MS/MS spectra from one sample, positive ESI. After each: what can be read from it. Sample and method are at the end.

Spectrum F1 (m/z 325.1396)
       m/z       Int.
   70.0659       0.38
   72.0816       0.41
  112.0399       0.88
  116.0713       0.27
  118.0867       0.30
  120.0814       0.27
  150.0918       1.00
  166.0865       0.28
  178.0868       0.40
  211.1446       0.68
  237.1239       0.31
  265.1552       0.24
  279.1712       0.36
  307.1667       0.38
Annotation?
C15H21N2O6+; most likely C15H20N2O6 as [M+H]+. No structure assigned. Retention time: 7.9 min.
Peaks:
- 70.0659 = C4H8N+
- 72.0816 = C4H10N+
- 112.0399 = C5H6NO2+
- 116.0713 = C5H10NO2+
- 118.0867 = C5H12NO2+
- 120.0814 = C8H10N+
- 150.0918 = C9H12NO+
- 166.0865 = C9H12NO2+
- 178.0868 = C10H12NO2+
- 211.1446 = C11H19N2O2+
- 237.1239 = C12H17N2O3+ (loss of C3H4O3)

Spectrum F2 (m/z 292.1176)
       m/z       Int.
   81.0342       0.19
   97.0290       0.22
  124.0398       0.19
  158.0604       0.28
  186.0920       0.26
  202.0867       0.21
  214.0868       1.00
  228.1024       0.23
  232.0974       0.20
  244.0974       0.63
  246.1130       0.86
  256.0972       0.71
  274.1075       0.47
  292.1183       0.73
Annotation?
Ion formula C15H18NO5+; adduct and structure open. Retention time: 7.9 min.
Peaks:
- 81.0342 = C5H5O+
- 97.0290 = C5H5O2+
- 124.0398 = C6H6NO2+
- 158.0604 = C10H8NO+
- 186.0920 = C12H12NO+
- 202.0867 = C12H12NO2+ (loss of C3H6O3)
- 214.0868 = C13H12NO2+ (loss of C2H6O3)
- 228.1024 = C14H14NO2+ (loss of CH2O2 + H2O)
- 232.0974 = C13H14NO3+ (loss of C2H4O2)
- 244.0974 = C14H14NO3+ (loss of CH4O2)
- 246.1130 = C14H16NO3+ (loss of CH2O2)
- 256.0972 = C15H14NO3+ (loss of 2 H2O)
- 274.1075 = C15H16NO4+ (loss of H2O)
- 292.1183 = precursor

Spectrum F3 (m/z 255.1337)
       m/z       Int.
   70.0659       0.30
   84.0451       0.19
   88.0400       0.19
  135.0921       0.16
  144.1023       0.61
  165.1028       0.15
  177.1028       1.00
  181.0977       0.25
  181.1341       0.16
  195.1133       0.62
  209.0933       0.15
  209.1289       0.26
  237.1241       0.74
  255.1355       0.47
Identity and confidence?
C12H19N2O4+; most likely C12H18N2O4 as [M+H]+. No structure assigned. Retention time: 7.9 min.
Peaks:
- 70.0659 = C4H8N+
- 84.0451 = C4H6NO+
- 88.0400 = C3H6NO2+
- 135.0921 = C8H11N2+
- 144.1023 = C7H14NO2+
- 165.1028 = C9H13N2O+ (loss of C3H6O3)
- 177.1028 = C10H13N2O+ (loss of C2H6O3)
- 181.0977 = C9H13N2O2+ (loss of C3H6O2)
- 181.1341 = C10H17N2O+ (loss of C2H2O3)
- 195.1133 = C10H15N2O2+ (loss of C2H4O2)
- 209.0933 = C10H13N2O3+ (loss of C2H6O)
- 209.1289 = C11H17N2O2+ (loss of CH2O2)
- 237.1241 = C12H17N2O3+ (loss of H2O)
- 255.1355 = precursor

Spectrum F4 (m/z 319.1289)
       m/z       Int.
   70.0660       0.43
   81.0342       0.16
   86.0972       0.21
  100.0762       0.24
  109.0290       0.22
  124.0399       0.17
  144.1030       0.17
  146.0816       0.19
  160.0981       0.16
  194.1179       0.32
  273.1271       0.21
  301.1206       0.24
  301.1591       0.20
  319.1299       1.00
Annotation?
C16H19N2O5+; most likely C16H18N2O5 as [M+H]+. No structure assigned. Retention time: 7.9 min.
Peaks:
- 70.0660 = C4H8N+
- 81.0342 = C5H5O+
- 86.0972 = C5H12N+
- 100.0762 = C5H10NO+
- 109.0290 = C6H5O2+
- 124.0399 = C6H6NO2+
- 144.1030 = C7H14NO2+
- 146.0816 = C6H12NO3+
- 160.0981 = C7H14NO3+
- 194.1179 = C11H16NO2+
- 301.1206 = C16H17N2O4+ (loss of H2O)
- 319.1299 = precursor

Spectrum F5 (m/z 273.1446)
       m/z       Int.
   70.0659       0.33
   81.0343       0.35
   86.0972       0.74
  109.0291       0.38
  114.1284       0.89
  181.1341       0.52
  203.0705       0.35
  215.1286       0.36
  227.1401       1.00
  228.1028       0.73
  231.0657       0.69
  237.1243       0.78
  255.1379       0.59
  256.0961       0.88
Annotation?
Ion formula C12H21N2O5+; adduct and structure open. Another ion of the same compound would help confirm this. Retention time: 7.9 min.
Peaks:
- 70.0659 = C4H8N+
- 81.0343 = C5H5O+
- 86.0972 = C5H12N+
- 109.0291 = C6H5O2+
- 114.1284 = C7H16N+
- 181.1341 = C10H17N2O+ (loss of C2H4O4)
- 215.1286 = C11H19O4+ (loss of CH2N2O)
- 227.1401 = C11H19N2O3+ (loss of CH2O2)
- 237.1243 = C12H17N2O3+ (loss of 2 H2O)

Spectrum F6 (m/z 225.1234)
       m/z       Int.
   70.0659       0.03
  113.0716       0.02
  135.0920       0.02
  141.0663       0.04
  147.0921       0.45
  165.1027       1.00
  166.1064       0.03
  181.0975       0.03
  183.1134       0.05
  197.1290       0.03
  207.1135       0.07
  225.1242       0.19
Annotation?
C11H17N2O3+; most likely C11H16N2O3 as [M+H]+. No structure assigned. Retention time: 8.0 min.
Peaks:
- 141.0663 = C6H9N2O2+ (loss of C5H8O)
- 147.0921 = C9H11N2+ (loss of C2H6O3)
- 165.1027 = C9H13N2O+ (loss of C2H4O2)
- 183.1134 = C9H15N2O2+ (loss of C2H2O)
- 207.1135 = C11H15N2O2+ (loss of H2O)
- 225.1242 = precursor

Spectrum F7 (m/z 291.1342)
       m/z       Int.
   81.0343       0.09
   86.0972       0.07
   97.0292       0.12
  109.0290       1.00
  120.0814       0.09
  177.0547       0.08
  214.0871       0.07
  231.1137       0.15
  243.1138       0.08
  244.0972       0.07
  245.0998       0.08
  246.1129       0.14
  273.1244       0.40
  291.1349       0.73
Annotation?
Ion formula C15H19N2O4+; adduct and structure open. Retention time: 8.0 min.
Peaks:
- 81.0343 = C5H5O+
- 86.0972 = C5H12N+
- 97.0292 = C5H5O2+
- 109.0290 = C6H5O2+
- 120.0814 = C8H10N+
- 177.0547 = C10H9O3+
- 214.0871 = C13H12NO2+ (loss of C2H7NO2)
- 231.1137 = C13H15N2O2+ (loss of C2H4O2)
- 243.1138 = C14H15N2O2+ (loss of CH4O2)
- 244.0972 = C14H14NO3+ (loss of CH5NO)
- 246.1129 = C14H16NO3+ (loss of CH3NO)
- 273.1244 = C15H17N2O3+ (loss of H2O)
- 291.1349 = precursor

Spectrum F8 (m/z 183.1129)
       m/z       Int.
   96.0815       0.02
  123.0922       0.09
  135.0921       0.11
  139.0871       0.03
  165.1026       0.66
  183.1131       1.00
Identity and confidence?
Ion formula C9H15N2O2+; adduct and structure open. Retention time: 8.0 min.
Peaks:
- 123.0922 = C7H11N2+ (loss of C2H4O2)
- 135.0921 = C8H11N2+ (loss of CH4O2)
- 139.0871 = C7H11N2O+ (loss of C2H4O)
- 165.1026 = C9H13N2O+ (loss of H2O)
- 183.1131 = precursor

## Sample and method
Source given for the study: cereal vinegar sediment (food)
Instrument: Q Exactive HF-X
Material: cereal vinegar sediment
Method: positive mode, HSS T3, Q Exactive HF-X
Extract: 80% methanol
Project: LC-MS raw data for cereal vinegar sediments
Keywords: cereal vinegar sediment, LC-MS
